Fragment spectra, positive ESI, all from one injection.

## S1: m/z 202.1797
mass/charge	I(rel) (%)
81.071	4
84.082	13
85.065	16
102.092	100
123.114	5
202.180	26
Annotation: Level 2: 4-Hydroxy-1-(2-hydroxyethyl)-2,2,6,6-tetramethylpiperidine | C11H23NO2 | [M+H]+ | CC1(C)CC(O)CC(C)(C)N1CCO. Elutes at 16 s.
Assigned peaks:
- 202.180: precursor
- 102.092: C5H12NO+
- 85.065: C5H9O+
- 84.082: C5H10N+ tetrahydropyridinium (piperidine type)
- 81.071: C6H9+

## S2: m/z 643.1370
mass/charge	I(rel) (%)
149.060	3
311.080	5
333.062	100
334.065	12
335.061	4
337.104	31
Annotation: The ion is C24H28N8NaO8S2+. Elutes at 233 s.

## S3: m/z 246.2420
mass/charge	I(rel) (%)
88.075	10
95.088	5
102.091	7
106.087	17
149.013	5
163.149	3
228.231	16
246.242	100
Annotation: The ion is C14H32NO2+. Elutes at 275 s.
Assigned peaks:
- 246.242: precursor
- 228.231: C14H30NO+

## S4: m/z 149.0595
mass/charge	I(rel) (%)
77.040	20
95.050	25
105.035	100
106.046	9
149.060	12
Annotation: The ion is C9H9O2+. Possibly formed in the source. Elutes at 276 s.
Assigned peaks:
- 149.060: precursor
- 105.035: C7H5O+
- 95.050: C6H7O+
- 77.040: C6H5+

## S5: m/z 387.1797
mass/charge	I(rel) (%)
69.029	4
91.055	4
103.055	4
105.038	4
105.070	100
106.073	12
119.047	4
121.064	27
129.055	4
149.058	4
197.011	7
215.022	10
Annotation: Ion C22H27O6+, likely [M+H]+ of C22H26O6; structure open. Elutes at 317 s.
Assigned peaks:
- 129.055: C6H9O3+
- 121.064: C8H9O+
- 105.070: C8H9+
Candidates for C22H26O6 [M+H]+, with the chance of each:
- Cc1ccc(C2OC3COC(c4ccc(C)cc4)OC3C(C(O)CO)O2)cc1 (51%)
- Cc1ccc(C2OCC(C3OC(c4ccc(C)cc4)OC3C(O)CO)O2)cc1 (5%)
- Cc1ccc(C2OCC(C(O)C(O)C3COC(c4ccc(C)cc4)O3)O2)cc1 (4%)
- none of these (40%)

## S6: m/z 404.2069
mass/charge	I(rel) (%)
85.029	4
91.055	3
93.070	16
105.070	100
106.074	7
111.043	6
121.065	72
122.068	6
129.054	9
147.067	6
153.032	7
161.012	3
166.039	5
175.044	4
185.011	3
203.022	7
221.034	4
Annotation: Ion C22H30NO6+, likely [M+NH4]+ of C22H26O6; structure open. Elutes at 319 s.
Assigned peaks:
- 147.067: C6H11O4+
- 129.054: C6H9O3+
- 121.065: C8H9O+
- 111.043: C6H7O2+
- 105.070: C8H9+
- 93.070: C7H9+
Candidates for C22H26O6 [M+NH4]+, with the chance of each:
- Cc1ccc(C2OC3COC(c4ccc(C)cc4)OC3C(C(O)CO)O2)cc1 (47%)
- Cc1ccc(C2OCC(C(O)C(O)C3COC(c4ccc(C)cc4)O3)O2)cc1 (9%)
- Cc1ccccc1C1OC2COC(c3ccccc3C)OC2C(C(O)CO)O1 (4%)
- Cc1ccc(C2OCC(C3OC(c4ccc(C)cc4)OC3C(O)CO)O2)cc1 (3%)
- none of these (37%)

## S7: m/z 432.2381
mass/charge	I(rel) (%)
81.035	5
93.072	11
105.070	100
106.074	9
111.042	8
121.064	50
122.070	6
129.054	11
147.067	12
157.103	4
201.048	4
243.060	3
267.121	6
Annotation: Ion C24H34NO6+, likely [M+NH4]+ of C24H30O6; structure open. Elutes at 319 s.
Assigned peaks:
- 267.121: C14H19O5+
- 147.067: C6H11O4+
- 129.054: C6H9O3+
- 121.064: C8H9O+
- 105.070: C8H9+
- 93.072: C7H9+
- 81.035: C5H5O+

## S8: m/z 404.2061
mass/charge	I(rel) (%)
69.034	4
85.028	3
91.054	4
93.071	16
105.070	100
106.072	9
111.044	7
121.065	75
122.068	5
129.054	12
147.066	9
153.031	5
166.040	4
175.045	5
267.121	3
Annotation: Ion C22H30NO6+, likely [M+NH4]+ of C22H26O6; structure open. Elutes at 321 s.
Assigned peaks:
- 147.066: C6H11O4+
- 129.054: C6H9O3+
- 121.065: C8H9O+
- 111.044: C6H7O2+
- 105.070: C8H9+
- 93.071: C7H9+
Candidates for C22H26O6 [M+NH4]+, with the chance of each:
- Cc1ccc(C2OC3COC(c4ccc(C)cc4)OC3C(C(O)CO)O2)cc1 (47%)
- Cc1ccc(C2OCC(C(O)C(O)C3COC(c4ccc(C)cc4)O3)O2)cc1 (9%)
- Cc1ccccc1C1OC2COC(c3ccccc3C)OC2C(C(O)CO)O1 (4%)
- Cc1ccc(C2OCC(C3OC(c4ccc(C)cc4)OC3C(O)CO)O2)cc1 (3%)
- none of these (37%)

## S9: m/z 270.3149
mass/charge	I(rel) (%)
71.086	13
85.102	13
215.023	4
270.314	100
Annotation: The ion is C18H40N+. Likely class: Organonitrogen compounds. Elutes at 468 s.
Assigned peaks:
- 270.314: precursor
- 85.102: C6H13+
- 71.086: C5H11+

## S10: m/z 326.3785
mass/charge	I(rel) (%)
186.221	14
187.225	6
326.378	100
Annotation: Didecyl-dimethylammonium, CCCCCCCCCC[N+](C)(C)CCCCCCCCCC or a close isomer (C22H48N, [M]+). Elutes at 471 s.
Assigned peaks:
- 326.378: precursor
- 186.221: C12H28N+
Candidates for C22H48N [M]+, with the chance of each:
- Didecyl-dimethylammonium, CCCCCCCCCC[N+](C)(C)CCCCCCCCCC (96%)
- none of these (4%)

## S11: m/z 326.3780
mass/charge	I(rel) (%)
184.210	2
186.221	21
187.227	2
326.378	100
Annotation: Didecyl-dimethylammonium, CCCCCCCCCC[N+](C)(C)CCCCCCCCCC or a close isomer (C22H48N, [M]+). Likely class: Organonitrogen compounds. Elutes at 473 s.
Assigned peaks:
- 326.378: precursor
- 186.221: C12H28N+
Candidates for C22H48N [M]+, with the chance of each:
- Didecyl-dimethylammonium, CCCCCCCCCC[N+](C)(C)CCCCCCCCCC (96%)
- none of these (4%)

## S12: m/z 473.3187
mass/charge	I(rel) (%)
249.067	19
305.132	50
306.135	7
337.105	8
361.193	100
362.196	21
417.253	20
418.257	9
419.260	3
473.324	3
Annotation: Ion C29H46O3P+, likely [M+H]+ of C29H45O3P; structure open. Elutes at 558 s.
Assigned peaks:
- 473.324: precursor
- 417.253: C25H38O3P+
- 361.193: C21H30O3P+
- 305.132: C17H22O3P+
- 249.067: C13H14O3P+
Candidates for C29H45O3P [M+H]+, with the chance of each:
- CC(C)(C)c1ccc(OP(C)(=O)Oc2ccc(C(C)(C)C)cc2C(C)(C)C)c(C(C)(C)C)c1 (25%)
- bis(2,4-ditert-butylphenyl) methyl phosphite, COP(Oc1ccc(C(C)(C)C)cc1C(C)(C)C)Oc1ccc(C(C)(C)C)cc1C(C)(C)C (14%)
- Cc1cc(C(C)(C)C)c(OP(O)Oc2ccc(C(C)(C)C)cc2C(C)(C)C)c(C(C)(C)C)c1 (11%)
- none of these (50%)

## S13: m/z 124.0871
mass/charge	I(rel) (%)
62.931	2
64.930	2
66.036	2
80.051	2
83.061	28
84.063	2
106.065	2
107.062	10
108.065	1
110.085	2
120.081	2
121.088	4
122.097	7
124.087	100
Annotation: The ion is C6H10N3+. Likely class: Diazines. Elutes at 732 s.
Assigned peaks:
- 124.087: precursor
- 107.062: C6H7N2+
- 83.061: C4H7N2+
- 80.051: C5H6N+

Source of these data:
Acquired on: maXis
Study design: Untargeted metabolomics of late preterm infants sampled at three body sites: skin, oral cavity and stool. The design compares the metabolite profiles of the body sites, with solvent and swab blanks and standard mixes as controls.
Run details: run type: blank; method: C18 RP-UPLC maXis Impact positive mode
